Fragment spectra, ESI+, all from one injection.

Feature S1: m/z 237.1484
237.148: 100 C14H21O3+ (precursor)
159.117: 25 C12H15+
181.086: 14 C10H13O3+
219.138: 10 C14H19O2+
163.075: 9 C10H11O2+
177.127: 9 C12H17O+
135.080: 6 C9H11O+
121.065: 6 C8H9O+
163.039: 5
137.060: 5 C8H9O2+
131.086: 5 C10H11+
109.065: 5 C7H9O+
177.091: 4 C11H13O2+
139.075: 4 C8H11O2+
93.070: 4 C7H9+
133.101: 4
173.132: 3 C13H17+
191.106: 3 C12H15O2+
119.086: 3 C9H11+
107.086: 3 C8H11+
149.096: 3 C10H13O+
153.091: 3 C9H13O2+
99.044: 3 C5H7O2+
161.096: 3 C11H13O+
121.101: 3
191.143: 3 C13H19O+
201.127: 2 C14H17O+
105.070: 2 C8H9+
Interpretation: Ion C14H21O3+, likely [M+H]+ of C14H20O3; structure open. Retention 398 s.

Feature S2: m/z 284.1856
209.117: 100 C12H17O3+
111.044: 53 C6H7O2+
267.159: 46
191.107: 32 C12H15O2+
249.148: 27 C15H21O3+
173.096: 26 C12H13O+
109.102: 25 C8H13+
207.138: 24 C13H19O2+
181.122: 19 C11H17O2+
189.127: 15 C13H17O+
121.101: 15
93.070: 14 C7H9+
145.101: 12
99.081: 11 C6H11O+
161.132: 10 C12H17+
163.112: 9 C11H15O+
109.065: 8 C7H9O+
95.086: 7 C7H11+
155.107: 7 C9H15O2+
135.117: 6 C10H15+
231.138: 6 C15H19O2+
213.127: 6 C15H17O+
147.117: 6 C11H15+
119.086: 5 C9H11+
107.086: 5 C8H11+
183.102: 5 C10H15O3+
81.070: 4 C6H9+
133.101: 4
Interpretation: Ion C15H26NO4+, likely [M+NH4]+ of C15H22O4; structure open. Retention 398 s.

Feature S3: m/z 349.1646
349.165: 100 C19H25O6+ (precursor)
331.154: 70 C19H23O5+
285.149: 62 C18H21O3+
303.160: 57 C18H23O4+
243.138: 45 C16H19O2+
271.133: 45 C17H19O3+
257.154: 39 C17H21O2+
229.122: 36 C15H17O2+
313.144: 36 C19H21O4+
225.128: 33 C16H17O+
157.101: 31
183.117: 31 C14H15+
173.096: 30 C12H13O+
289.144: 30 C17H21O4+
171.117: 27 C13H15+
159.117: 26 C12H15+
95.050: 26 C6H7O+
215.107: 26 C14H15O2+
133.101: 26
187.112: 26 C13H15O+
107.086: 25 C8H11+
159.081: 25 C11H11O+
211.112: 25 C15H15O+
143.086: 24 C11H11+
313.180: 24
197.133: 24 C15H17+
189.091: 24 C12H13O2+
257.117: 24
Interpretation: Composition C19H25O6+; not identified further. Retention 399 s.

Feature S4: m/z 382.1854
347.149: 100 C19H23O6+
365.160: 88 C19H25O7+
347.186: 64
319.155: 63 C18H23O5+
301.144: 54 C18H21O4+
329.175: 43
365.198: 41
287.128: 38 C17H19O4+
329.139: 34 C19H21O5+
241.123: 31 C16H17O2+
333.134: 31 C18H21O6+
305.139: 30 C17H21O5+
301.180: 29
315.123: 26 C18H19O5+
273.149: 26 C17H21O3+
259.134: 26 C16H19O3+
283.134: 24 C18H19O3+
157.101: 23
245.117: 22 C15H17O3+
319.191: 21
255.138: 21 C17H19O2+
243.138: 20 C16H19O2+
119.086: 20 C9H11+
145.101: 20
269.118: 20 C17H17O3+
107.086: 20 C8H11+
227.107: 19
283.170: 19
Interpretation: Ion C19H28NO7+, likely [M+NH4]+ of C19H24O7; structure open. Retention 400 s.

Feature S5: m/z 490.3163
490.317: 100 C28H44NO6+ (precursor)
110.097: 96 C7H12N+
472.306: 43 C28H42NO5+
416.316: 11 C26H42NO3+
93.070: 7 C7H9+
109.065: 4 C7H9O+
81.071: 4 C6H9+
91.055: 3
107.086: 3
150.128: 3
454.297: 3
95.050: 3
82.066: 3
105.070: 3
95.086: 2
135.080: 2
81.034: 2
151.075: 2
161.096: 2
121.065: 2
79.055: 2
123.081: 2
119.086: 2
131.086: 2
157.101: 2
332.257: 2
444.310: 2
108.081: 2
Interpretation: Composition C28H44NO6+; not identified further. Retention 402 s.

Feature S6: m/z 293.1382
139.039: 100 C7H7O3+
293.139: 61 C16H21O5+ (precursor)
275.128: 34 C16H19O4+
233.117: 32
197.081: 30 C10H13O4+
187.112: 30 C13H15O+
247.133: 30 C15H19O3+
215.106: 28 C14H15O2+
173.096: 27 C12H13O+
159.117: 24 C12H15+
119.086: 24 C9H11+
229.123: 23 C15H17O2+
145.101: 22
159.080: 22 C11H11O+
201.128: 18 C14H17O+
275.164: 18
133.101: 17
261.113: 17 C15H17O4+
187.076: 17 C12H11O2+
201.091: 16 C13H13O2+
205.123: 15 C13H17O2+
105.070: 15 C8H9+
173.133: 15 C13H17+
191.107: 15 C12H15O2+
107.086: 14 C8H11+
171.117: 14 C13H15+
81.071: 14 C6H9+
131.085: 14 C10H11+
Interpretation: Composition C16H21O5+; not identified further. Retention 402 s.

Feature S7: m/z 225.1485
109.102: 100 C8H13+
121.101: 59
85.029: 54 C4H5O2+
165.091: 50 C10H13O2+
225.148: 47 C13H21O3+ (precursor)
207.138: 46 C13H19O2+
107.086: 37 C8H11+
123.117: 30 C9H15+
147.081: 29 C10H11O+
149.096: 27 C10H13O+
167.107: 26 C10H15O2+
125.096: 26 C8H13O+
151.076: 22 C9H11O2+
119.086: 22 C9H11+
123.081: 21 C8H11O+
139.112: 21 C9H15O+
137.096: 20 C9H13O+
105.070: 19 C8H9+
155.107: 18 C9H15O2+
193.086: 18
95.086: 18 C7H11+
165.127: 16
147.117: 15 C11H15+
81.071: 14 C6H9+
99.045: 13 C5H7O2+
109.065: 13 C7H9O+
179.107: 13 C11H15O2+
93.070: 12 C7H9+
Interpretation: Ion C13H21O3+, likely [M+H]+ of C13H20O3; structure open. Retention 403 s.

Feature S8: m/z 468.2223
433.188: 100 C23H29O8+
155.071: 78 C8H11O3+
415.172: 65
387.181: 59 C22H27O6+
137.060: 51 C8H9O2+
451.203: 49
373.167: 46 C21H25O6+
355.155: 45 C21H23O5+
405.197: 41
109.065: 39 C7H9O+
401.162: 38 C22H25O7+
419.131: 36
107.086: 35 C8H11+
327.160: 35 C20H23O4+
119.086: 34 C9H11+
468.217: 34
111.044: 33 C6H7O2+
105.070: 33 C8H9+
81.071: 31 C6H9+
95.050: 30 C6H7O+
373.124: 30
397.158: 30
369.170: 30 C22H25O5+
391.177: 29 C21H27O7+
419.180: 29
309.149: 29 C20H21O3+
359.148: 28
313.144: 28
Interpretation: Ion C23H34NO9+, likely [M+NH4]+ of C23H30O9; structure open. Retention 403 s.

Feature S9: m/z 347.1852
347.185: 100 C20H27O5+ (precursor)
329.175: 69 C20H25O4+
311.164: 54 C20H23O3+
301.180: 42 C19H25O3+
283.169: 41 C19H23O2+
269.154: 40 C18H21O2+
301.143: 38 C18H21O4+
201.127: 38 C14H17O+
329.140: 37
241.122: 34 C16H17O2+
146.060: 34
241.159: 33 C17H21O+
199.112: 33 C14H15O+
283.133: 33 C18H19O3+
227.106: 32
255.138: 30
157.101: 30
287.129: 30 C17H19O4+
229.123: 29 C15H17O2+
161.096: 28 C11H13O+
185.132: 27 C14H17+
173.096: 26 C12H13O+
187.112: 26 C13H15O+
173.132: 26 C13H17+
107.086: 26 C8H11+
119.086: 25 C9H11+
159.117: 25 C12H15+
171.117: 25 C13H15+
Interpretation: Composition C20H27O5+; not identified further. Retention 406 s.

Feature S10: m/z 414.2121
379.175: 100 C20H27O7+
361.165: 56 C20H25O6+
365.160: 55 C19H25O7+
333.170: 51 C19H25O5+
301.143: 51
347.149: 49 C19H23O6+
319.154: 45 C18H23O5+
315.159: 38 C19H23O4+
351.180: 36 C19H27O6+
273.149: 35 C17H21O3+
379.137: 33
397.193: 33
329.138: 33 C19H21O5+
259.132: 30
337.165: 28 C18H25O6+
231.102: 27
245.117: 26
287.128: 26 C17H19O4+
351.143: 25
397.147: 25
241.123: 25
133.101: 24
283.133: 24
287.164: 24 C18H23O3+
365.122: 23
305.139: 23 C17H21O5+
171.117: 23 C13H15+
319.117: 22
Interpretation: Ion C20H32NO8+, likely [M+NH4]+ of C20H28O8; structure open. Retention 407 s.

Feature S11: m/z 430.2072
335.149: 100 C18H23O6+
395.170: 100 C20H27O8+
381.156: 83 C19H25O8+
349.165: 80 C19H25O6+
93.070: 80 C7H9+
363.144: 78 C19H23O7+
317.138: 74 C18H21O5+
131.086: 71 C10H11+
274.180: 70
377.157: 68
105.070: 59 C8H9+
303.123: 58 C17H19O5+
275.128: 53
121.065: 53 C8H9O+
110.097: 53
159.081: 51 C11H11O+
353.160: 50 C18H25O7+
107.086: 49 C8H11+
229.122: 48 C15H17O2+
257.117: 47
271.133: 46 C17H19O3+
289.144: 46 C17H21O4+
345.134: 45 C19H21O6+
91.055: 44 C7H7+
331.118: 43 C18H19O6+
413.183: 43 C20H29O9+
321.134: 42 C17H21O6+
243.101: 41
Interpretation: Composition C20H32NO9+; not identified further. Retention 408 s.

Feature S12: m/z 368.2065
333.170: 100 C19H25O5+
368.207: 73 C19H30NO6+ (precursor)
351.181: 69 C19H27O6+
287.165: 53 C18H23O3+
351.143: 52
315.160: 47 C19H23O4+
333.133: 41
305.175: 41 C18H25O4+
305.139: 36 C17H21O5+
204.102: 34 C12H14NO2+
184.061: 34 C8H10NO4+
231.138: 28 C15H19O2+
273.149: 25 C17H21O3+
287.129: 23 C17H19O4+
259.169: 23
291.160: 23 C17H23O4+
319.118: 22
291.123: 22 C16H19O5+
273.113: 21 C16H17O4+
133.101: 20
245.154: 20 C16H21O2+
157.101: 19
259.133: 19 C16H19O3+
269.154: 19 C18H21O2+
249.149: 19 C15H21O3+
107.086: 18 C8H11+
159.117: 18 C12H15+
245.118: 18
Interpretation: Composition C19H30NO6+; not identified further. Retention 409 s.

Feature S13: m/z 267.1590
151.075: 100 C9H11O2+
267.159: 74 C15H23O4+ (precursor)
193.086: 56 C11H13O3+
249.148: 53 C15H21O3+
189.127: 41 C13H17O+
211.097: 31 C11H15O4+
207.101: 16
235.097: 14
207.138: 12 C13H19O2+
119.086: 12 C9H11+
235.133: 12 C14H19O3+
107.086: 11 C8H11+
231.138: 10 C15H19O2+
123.081: 9 C8H11O+
175.075: 9
189.091: 8 C12H13O2+
147.081: 8 C10H11O+
165.091: 8 C10H13O2+
147.117: 8 C11H15+
221.117: 8 C13H17O3+
133.101: 7
81.071: 7 C6H9+
161.096: 7 C11H13O+
181.086: 7 C10H13O3+
109.065: 7 C7H9O+
105.070: 6 C8H9+
145.101: 6
93.070: 6 C7H9+
Interpretation: Composition C15H23O4+; not identified further. Retention 410 s.

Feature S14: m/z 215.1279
137.096: 100 C9H13O+
119.086: 87 C9H11+
165.091: 67 C10H13O2+
201.112: 26 C10H17O4+
109.102: 24 C8H13+
95.086: 21 C7H11+
147.080: 17 C10H11O+
91.055: 14 C7H7+
155.107: 13 C9H15O2+
93.070: 9 C7H9+
183.102: 9 C10H15O3+
197.117: 9 C11H17O3+
123.081: 8 C8H11O+
101.024: 7 C4H5O3+
197.209: 5
81.070: 4 C6H9+
151.076: 4
105.070: 4
139.075: 4
95.050: 3
79.055: 3
109.065: 3
121.102: 3
169.101: 2
113.060: 2
173.095: 2
187.112: 2
107.086: 2
Interpretation: Ion C11H19O4+, likely [M+H]+ of C11H18O4; structure open. Retention 412 s.
Possible structures for C11H18O4 [M+H]+ (probability): 3-cyclohexyl-4-methoxy-4-oxobutanoic acid, COC(=O)C(CC(=O)O)C1CCCCC1, p=8% | 2-(cyclohexylmethyl)-3-methoxy-3-oxopropanoic acid, COC(=O)C(CC1CCCCC1)C(=O)O, p=4% | none of these, p=88%

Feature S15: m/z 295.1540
231.138: 100 C15H19O2+
121.101: 92
214.159: 81
111.044: 76 C6H7O2+
277.144: 73 C16H21O4+
259.133: 67 C16H19O3+
286.198: 65
229.183: 62
191.107: 51 C12H15O2+
189.127: 51 C13H17O+
295.152: 47 C16H23O5+ (precursor)
217.122: 45 C14H17O2+
231.179: 44
173.096: 44 C12H13O+
175.112: 43 C12H15O+
161.132: 39 C12H17+
249.148: 37
213.128: 36 C15H17O+
97.029: 35 C5H5O2+
207.138: 34 C13H19O2+
119.086: 32 C9H11+
83.050: 31 C5H7O+
251.115: 29
179.070: 29 C10H11O3+
235.132: 28
145.101: 27
105.070: 26 C8H9+
129.055: 26 C6H9O3+
Interpretation: Ion C16H23O5+, likely [M+H]+ of C16H22O5; structure open. Retention 413 s.

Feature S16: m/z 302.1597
235.096: 100 C13H15O4+
253.107: 71 C13H17O5+
267.123: 48 C14H19O5+
207.102: 47 C12H15O3+
193.086: 46 C11H13O3+
285.133: 41 C14H21O6+
175.076: 38 C11H11O2+
189.091: 30 C12H13O2+
129.055: 27 C6H9O3+
217.086: 26 C13H13O3+
155.107: 24 C9H15O2+
147.081: 23 C10H11O+
165.091: 23 C10H13O2+
239.128: 21 C13H19O4+
249.112: 20
225.112: 18
179.107: 16 C11H15O2+
119.086: 16 C9H11+
267.159: 16
85.029: 15 C4H5O2+
264.251: 14
221.081: 14 C12H13O4+
161.096: 14 C11H13O+
177.054: 13
139.076: 12 C8H11O2+
93.071: 11 C7H9+
101.060: 11 C5H9O2+
221.117: 11
Interpretation: Ion C14H24NO6+, likely [M+NH4]+ of C14H20O6; structure open. Retention 413 s.

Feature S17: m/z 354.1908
319.154: 100 C18H23O5+
337.165: 87 C18H25O6+
291.159: 58 C17H23O4+
273.149: 41 C17H21O3+
301.144: 33 C18H21O4+
259.133: 29 C16H19O3+
245.153: 27 C16H21O2+
277.143: 24 C16H21O4+
231.138: 24 C15H19O2+
255.138: 19 C17H19O2+
319.190: 18
217.122: 18 C14H17O2+
305.138: 17
139.076: 17 C8H11O2+
337.127: 16
221.117: 16
203.107: 16 C13H15O2+
213.127: 16 C15H17O+
287.128: 16 C17H19O4+
119.086: 16 C9H11+
137.060: 16 C8H9O2+
277.108: 16 C15H17O5+
133.101: 15
95.086: 15 C7H11+
145.101: 15
319.118: 15
105.070: 15 C8H9+
354.195: 15 C18H28NO6+ (precursor)
Interpretation: Ion C18H28NO6+, likely [M+NH4]+ of C18H24O6; structure open. Retention 416 s.

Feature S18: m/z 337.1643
259.133: 100 C16H19O3+
319.154: 65 C18H23O5+
302.147: 49
320.157: 41
273.149: 36 C17H21O3+
337.164: 35 C18H25O6+ (precursor)
213.127: 31 C15H17O+
231.138: 29 C15H19O2+
301.144: 27 C18H21O4+
291.159: 23 C17H23O4+
256.142: 21
171.117: 19 C13H15+
241.122: 18 C16H17O2+
107.086: 18 C8H11+
245.153: 17
217.122: 17 C14H17O2+
255.138: 17 C17H19O2+
203.107: 16 C13H15O2+
185.133: 15 C14H17+
145.101: 15
159.117: 15 C12H15+
157.101: 15
231.102: 15 C14H15O3+
173.096: 14 C12H13O+
242.126: 14
161.096: 14 C11H13O+
227.143: 14 C16H19O+
119.086: 14 C9H11+
Interpretation: Ion C18H25O6+, likely [M+H]+ of C18H24O6; structure open. Retention 416 s.

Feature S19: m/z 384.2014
349.165: 100 C19H25O6+
307.153: 93
367.176: 58 C19H27O7+
303.160: 52 C18H23O4+
331.154: 51 C19H23O5+
321.170: 50 C18H25O5+
289.144: 41 C17H21O4+
335.150: 35 C18H23O6+
317.139: 33 C18H21O5+
243.138: 30 C16H19O2+
271.133: 30 C17H19O3+
285.149: 27 C18H21O3+
229.122: 27
349.127: 22
335.112: 22
261.148: 22
257.153: 21
349.202: 21
331.191: 20
215.107: 19
247.133: 19 C15H19O3+
275.128: 19 C16H19O4+
367.137: 19
151.076: 18 C9H11O2+
159.117: 18 C12H15+
257.118: 17 C16H17O3+
299.128: 17 C18H19O4+
289.108: 17 C16H17O5+
Interpretation: Ion C19H30NO7+, likely [M+NH4]+ of C19H26O7; structure open. Retention 417 s.

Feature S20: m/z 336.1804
301.143: 100 C18H21O4+
319.154: 82
255.138: 44 C17H19O2+
241.122: 34 C16H17O2+
259.133: 21 C16H19O3+
283.133: 18 C18H19O3+
213.127: 14 C15H17O+
199.112: 13 C14H15O+
259.096: 12 C15H15O4+
273.149: 11 C17H21O3+
239.143: 8 C17H19O+
227.143: 7 C16H19O+
257.153: 6
336.181: 6 C18H26NO5+ (precursor)
135.080: 6 C9H11O+
195.117: 5 C15H15+
147.080: 5 C10H11O+
237.128: 5 C17H17O+
223.112: 4 C16H15O+
181.101: 4 C14H13+
197.096: 3
209.133: 3
211.112: 3
121.065: 3
171.117: 3
167.071: 3
187.075: 3
185.133: 2
Interpretation: Ion C18H26NO5+, likely [M+NH4]+ of C18H22O5; structure open. Retention 418 s.

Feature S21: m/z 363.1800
345.170: 100 C20H25O5+
363.181: 97 C20H27O6+ (precursor)
299.164: 73 C19H23O3+
317.175: 59 C19H25O4+
285.149: 57 C18H21O3+
327.159: 57 C20H23O4+
257.153: 45
303.160: 44 C18H23O4+
243.137: 41
145.101: 37
229.122: 36 C15H17O2+
173.096: 36 C12H13O+
157.101: 36
271.169: 35 C18H23O2+
107.086: 35 C8H11+
239.143: 35 C17H19O+
281.153: 35
133.101: 34
211.112: 34 C15H15O+
271.133: 33 C17H19O3+
257.116: 31
171.117: 31 C13H15+
215.106: 31
119.086: 31 C9H11+
93.070: 30 C7H9+
135.080: 29 C9H11O+
197.096: 29 C14H13O+
161.096: 28 C11H13O+
Interpretation: Ion C20H27O6+, likely [M+H]+ of C20H26O6; structure open. Retention 420 s.

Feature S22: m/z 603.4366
603.437: 100 C35H59N2O6+ (precursor)
585.426: 33 C35H57N2O5+
264.232: 24
246.222: 16 C17H28N+
567.415: 10
508.379: 3 C33H50NO3+
140.107: 3 C8H14NO+
526.388: 2
153.115: 2
96.081: 2 C6H10N+
119.086: 2 C9H11+
166.123: 2 C10H16NO+
171.116: 1
105.070: 1 C8H9+
133.101: 1
107.086: 1 C8H11+
262.217: 1
145.101: 1
549.401: 1
136.112: 1
143.086: 1
245.154: 1
147.117: 1
121.102: 1
122.096: 1
95.086: 1
93.070: 1
567.294: 1
Interpretation: Composition C35H59N2O6+; not identified further. Retention 422 s.

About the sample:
Source given for the study: environmental samples
Instrument: Q Exactive
Preparation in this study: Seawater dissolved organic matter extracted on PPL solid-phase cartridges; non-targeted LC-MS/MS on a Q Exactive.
Extract: PPL solid-phase extraction
Setting: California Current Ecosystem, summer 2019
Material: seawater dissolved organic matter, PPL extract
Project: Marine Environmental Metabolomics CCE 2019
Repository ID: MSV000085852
